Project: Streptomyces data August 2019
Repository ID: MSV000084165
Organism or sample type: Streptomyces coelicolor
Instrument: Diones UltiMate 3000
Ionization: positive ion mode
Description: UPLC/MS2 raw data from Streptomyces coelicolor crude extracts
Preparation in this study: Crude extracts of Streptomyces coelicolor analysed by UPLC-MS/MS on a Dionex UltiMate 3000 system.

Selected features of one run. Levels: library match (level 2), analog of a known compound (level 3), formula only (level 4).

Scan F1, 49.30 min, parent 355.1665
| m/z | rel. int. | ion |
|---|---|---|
| 69.0705 | 6 | C5H9+ |
| 167.0945 | 5 |  |
| 185.8809 | 7 |  |
| 241.0964 | 7 | C14H13N2O2+ |
| 251.0819 | 6 | C15H11N2O2+ |
| 256.1323 | 7 | C16H18NO2+ (loss of C4H5NO2) |
| 291.1493 | 30 | C19H19N2O+ (loss of CH2O2 + H2O) |
| 309.1588 | 16 | C19H21N2O2+ (loss of CH2O2) |
| 319.1452 | 9 | C20H19N2O2+ (loss of 2 H2O) |
| 337.1540 | 41 | C20H21N2O3+ (loss of H2O) |
| 342.1660 | 7 |  |
| 355.1638 | 100 | precursor |
Best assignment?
Ion C20H23N2O4+, likely [M+H]+ of C20H22N2O4; structure open.

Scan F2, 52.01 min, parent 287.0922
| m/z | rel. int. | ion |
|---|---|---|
| 91.8789 | 7 |  |
| 199.0755 | 15 | C13H11O2+ (loss of C3H4O3) |
| 203.9001 | 7 |  |
| 223.0762 | 8 | C15H11O2+ (loss of CH2O2 + H2O) |
| 227.0692 | 33 | C14H11O3+ (loss of C2H4O2) |
| 241.0850 | 22 | C15H13O3+ (loss of CH2O2) |
| 287.0904 | 100 | precursor |
Identity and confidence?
Ion C16H15O5+, likely [M+H]+ of C16H14O5; structure open.
Ranked candidates for C16H14O5 [M+H]+: DNPA, CC1=C2C(=O)c3c(O)cccc3C=C2CC(CC(=O)O)O1: 0.43; CC1OC(CC(=O)O)CC2=C1C(=O)c1ccccc1C2=O: 0.03; not listed: 0.54

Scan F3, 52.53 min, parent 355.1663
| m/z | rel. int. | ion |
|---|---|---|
| 69.0706 | 5 | C5H9+ |
| 100.1213 | 4 |  |
| 162.9817 | 3 |  |
| 205.8882 | 4 |  |
| 251.0814 | 6 | C15H11N2O2+ |
| 256.1315 | 4 | C16H18NO2+ (loss of C4H5NO2) |
| 291.1486 | 20 | C19H19N2O+ (loss of CH2O2 + H2O) |
| 309.1597 | 19 | C19H21N2O2+ (loss of CH2O2) |
| 319.1420 | 7 | C20H19N2O2+ (loss of 2 H2O) |
| 337.1529 | 29 | C20H21N2O3+ (loss of H2O) |
| 350.7075 | 4 |  |
| 355.1642 | 100 | precursor |
Best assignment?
Ion C20H23N2O4+, likely [M+H]+ of C20H22N2O4; structure open.

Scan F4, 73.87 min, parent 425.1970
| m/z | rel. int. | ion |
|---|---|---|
| 78.9007 | 5 |  |
| 91.8786 | 5 |  |
| 154.1837 | 6 |  |
| 189.0544 | 12 | C11H9O3+ |
| 217.0493 | 100 | C12H9O4+ |
| 229.0493 | 16 | C13H9O4+ |
| 243.0284 | 8 | C13H7O5+ |
| 259.0602 | 5 | C14H11O5+ |
| 297.0762 | 10 | C17H13O5+ |
| 301.0671 | 10 |  |
| 313.0710 | 21 | C17H13O6+ |
| 407.1857 | 6 | C25H27O5+ (loss of H2O) |
| 425.1941 | 16 | precursor |
What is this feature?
Formula only (level 4): ion C25H29O6+; adduct uncertain.

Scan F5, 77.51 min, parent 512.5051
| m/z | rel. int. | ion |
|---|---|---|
| 57.0709 | 3 |  |
| 70.0657 | 3 |  |
| 71.0864 | 3 |  |
| 88.0761 | 7 | C4H10NO+ |
| 102.0920 | 3 |  |
| 198.7922 | 2 |  |
| 213.0940 | 2 |  |
| 228.2317 | 8 | C14H30NO+ |
| 256.2626 | 100 | C16H34NO+ |
| 274.2735 | 4 | C16H36NO2+ |
| 283.2625 | 84 | C18H35O2+ |
| 311.2944 | 5 | C20H39O2+ |
| 412.3128 | 3 |  |
| 512.5038 | 66 | precursor |
Identity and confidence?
Composition C32H66NO3+; not identified further.

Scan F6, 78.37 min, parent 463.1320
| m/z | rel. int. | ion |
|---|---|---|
| 73.0208 | 4 |  |
| 73.0475 | 6 |  |
| 91.0578 | 19 | C4H11S+ |
| 91.8850 | 4 |  |
| 92.9980 | 4 |  |
| 167.0551 | 10 |  |
| 223.0630 | 63 |  |
| 225.0423 | 48 |  |
| 227.0202 | 6 |  |
| 281.0491 | 9 |  |
| 285.0077 | 11 |  |
| 299.0609 | 100 |  |
| 355.0693 | 11 |  |
Annotation?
Best ion formula, uncertain: C23H22F3N2O3S+.

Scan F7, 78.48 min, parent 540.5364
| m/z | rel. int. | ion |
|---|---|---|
| 70.0660 | 5 | C4H8N+ |
| 88.0760 | 8 | C4H10NO+ |
| 91.8791 | 5 |  |
| 99.9457 | 4 |  |
| 102.0919 | 5 | C5H12NO+ |
| 150.8842 | 3 |  |
| 256.2629 | 100 | C16H34NO+ |
| 274.2729 | 5 | C16H36NO2+ |
| 283.2623 | 31 | C18H35O2+ |
| 284.2939 | 33 | C18H38NO+ |
| 311.2936 | 71 | C20H39O2+ |
| 498.8487 | 4 |  |
| 500.8859 | 5 |  |
| 540.5334 | 73 | precursor |
What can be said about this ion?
Composition C34H70NO3+; not identified further.

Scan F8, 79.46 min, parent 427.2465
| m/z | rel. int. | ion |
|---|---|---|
| 58.9974 | 4 |  |
| 67.9682 | 3 |  |
| 167.1039 | 25 | C8H16NaO2+ |
| 170.0336 | 4 |  |
| 189.0147 | 5 | C8H6NaO4+ |
| 301.1408 | 7 |  |
| 315.1196 | 59 | C16H20NaO5+ |
| 427.2455 | 100 | precursor |
What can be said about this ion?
Ion C24H36NaO5+, likely [M+Na]+ of C24H36O5; structure open.
Ranked candidates for C24H36O5 [M+Na]+: CCCCC(CC)COC(=O)c1ccccc1C(=O)OCC(CC)CCC(C)=O (in silico): 0.08; 2-O-octanoyl 1-O-octyl benzene-1,2-dicarboxylate, CCCCCCCCOC(=O)c1ccccc1C(=O)OC(=O)CCCCCCC: 0.05; not listed: 0.87

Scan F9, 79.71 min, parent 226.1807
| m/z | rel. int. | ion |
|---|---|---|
| 67.0551 | 42 | C5H7+ |
| 81.0705 | 96 | C6H9+ |
| 83.0861 | 26 | C6H11+ |
| 93.0704 | 40 | C7H9+ |
| 95.0859 | 100 | C7H11+ |
| 107.0857 | 68 | C8H11+ |
| 117.9798 | 80 |  |
| 121.1010 | 24 | C9H13+ |
| 131.0855 | 45 | C10H11+ (loss of C3H13NO2) |
| 161.9693 | 56 |  |
| 163.1473 | 34 | C12H19+ (loss of CH5NO2) |
| 173.1321 | 99 | C13H17+ (loss of 2 H2O + NH3) |
| 191.1429 | 20 | C13H19O+ (loss of H2O + NH3) |
| 226.1796 | 24 | precursor |
Which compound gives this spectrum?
Composition C13H24NO2+; not identified further.

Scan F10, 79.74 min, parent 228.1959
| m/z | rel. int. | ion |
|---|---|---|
| 55.0551 | 17 | C4H7+ |
| 67.0550 | 26 | C5H7+ |
| 69.0707 | 19 | C5H9+ |
| 81.0704 | 42 | C6H9+ |
| 83.0861 | 44 | C6H11+ |
| 93.0705 | 11 | C7H9+ |
| 95.0859 | 100 | C7H11+ |
| 97.1015 | 26 | C7H13+ |
| 109.1014 | 60 | C8H13+ |
| 119.0856 | 12 | C9H11+ |
| 123.1167 | 11 | C9H15+ |
| 133.1010 | 18 | C10H13+ (loss of C3H13NO2) |
| 175.1479 | 49 | C13H19+ (loss of 2 H2O + NH3) |
| 193.1585 | 12 | C13H21O+ (loss of H2O + NH3) |
What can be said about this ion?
Composition C13H26NO2+; not identified further.

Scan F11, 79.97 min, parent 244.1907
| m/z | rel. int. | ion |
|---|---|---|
| 55.0551 | 29 | C4H7+ |
| 67.0550 | 23 | C5H7+ |
| 69.0706 | 43 | C5H9+ |
| 79.0548 | 17 | C6H7+ |
| 81.0705 | 70 | C6H9+ |
| 83.0861 | 82 | C6H11+ |
| 93.0703 | 19 | C7H9+ |
| 95.0859 | 43 | C7H11+ |
| 97.1015 | 72 | C7H13+ |
| 107.0857 | 31 | C8H11+ |
| 111.0807 | 18 | C7H11O+ |
| 121.1010 | 36 | C9H13+ |
| 163.1478 | 100 | C12H19+ (loss of CH7NO3) |
| 181.1582 | 57 | C12H21O+ (loss of CH5NO2) |
Best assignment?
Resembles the [M+H]+ spectrum of Brassylic acid (O=C(O)CCCCCCCCCCCC(=O)O, m/z 245.1747); the precursor differs by +HN -O. That gives C13H25NO3 ([M+H]+). Most simply O replaced by NH (such as acid to amide), position undetermined.

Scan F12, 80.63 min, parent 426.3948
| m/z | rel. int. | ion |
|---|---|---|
| 57.0708 | 19 | C4H9+ |
| 63.9024 | 4 |  |
| 66.0598 | 5 |  |
| 71.0863 | 20 | C5H11+ |
| 85.1017 | 17 | C6H13+ |
| 138.1277 | 37 | C9H16N+ |
| 166.1221 | 7 | C10H16NO+ |
| 184.1329 | 100 | C10H18NO2+ |
| 240.2694 | 9 | C16H34N+ |
| 242.2837 | 34 | C16H36N+ |
| 328.6756 | 6 |  |
| 348.6852 | 6 |  |
| 350.2625 | 6 |  |
| 380.3891 | 7 | C25H50NO+ (loss of CH2O2) |
Best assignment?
Formula only (level 4): C26H51NO3, [M+H]+.

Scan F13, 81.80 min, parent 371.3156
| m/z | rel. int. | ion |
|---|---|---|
| 55.0551 | 10 | C4H7+ |
| 57.0708 | 28 | C4H9+ (*CCCC) |
| 59.0500 | 2 |  |
| 71.0862 | 29 | C5H11+ |
| 83.0496 | 8 | C5H7O+ |
| 101.0600 | 67 | C5H9O2+ |
| 111.0442 | 62 | C6H7O2+ |
| 129.0544 | 100 | C6H9O3+ |
| 147.0648 | 70 | C6H11O4+ |
What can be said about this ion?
C22H42O4, seen as [M+H]+. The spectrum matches Di(2-ethylhexyl) adipate, CCCCC(CC)COC(=O)CCCCC(=O)OCC(CC)CCCC (MSI level 2).

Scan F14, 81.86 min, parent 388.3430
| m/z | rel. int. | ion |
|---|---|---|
| 55.0551 | 7 | C4H7+ |
| 57.0708 | 19 | C4H9+ (*CCCC) |
| 71.0863 | 23 | C5H11+ |
| 73.0886 | 4 |  |
| 83.0496 | 7 | C5H7O+ |
| 90.0587 | 4 |  |
| 101.0601 | 35 | C5H9O2+ |
| 111.0442 | 44 | C6H7O2+ |
| 129.0544 | 100 | C6H9O3+ |
| 147.0648 | 74 | C6H11O4+ |
| 170.1771 | 4 |  |
| 279.3191 | 5 |  |
| 356.1423 | 5 |  |
What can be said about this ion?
C22H42O4, seen as [M+NH4]+; assigned to Di(2-ethylhexyl) adipate, CCCCC(CC)COC(=O)CCCCC(=O)OCC(CC)CCCC.
Ranked candidates for C22H42O4 [M+NH4]+: Di(2-ethylhexyl) adipate, CCCCC(CC)COC(=O)CCCCC(=O)OCC(CC)CCCC: 0.92; not listed: 0.08

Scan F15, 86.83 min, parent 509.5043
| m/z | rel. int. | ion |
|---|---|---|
| 78.0243 | 4 |  |
| 169.0159 | 3 |  |
| 226.2162 | 8 | C14H28NO+ |
| 243.0183 | 4 |  |
| 248.7629 | 3 |  |
| 253.2626 | 20 | C16H33N2+ |
| 254.2469 | 84 | C16H32NO+ |
| 271.2738 | 16 | C16H35N2O+ |
| 281.2939 | 18 | C18H37N2+ |
| 282.2783 | 100 | C18H36NO+ |
| 299.3049 | 19 | C18H39N2O+ |
| 356.8603 | 5 |  |
| 445.4355 | 4 |  |
| 455.4489 | 4 |  |
Best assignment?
Ion C32H65N2O2+, likely [M+H]+ of C32H64N2O2; structure open.
Ranked candidates for C32H64N2O2 [M+H]+: N-[2-(tetradecanoylamino)ethyl]hexadecanamide, CCCCCCCCCCCCCCCC(=O)NCCNC(=O)CCCCCCCCCCCCC: 0.50; not listed: 0.50
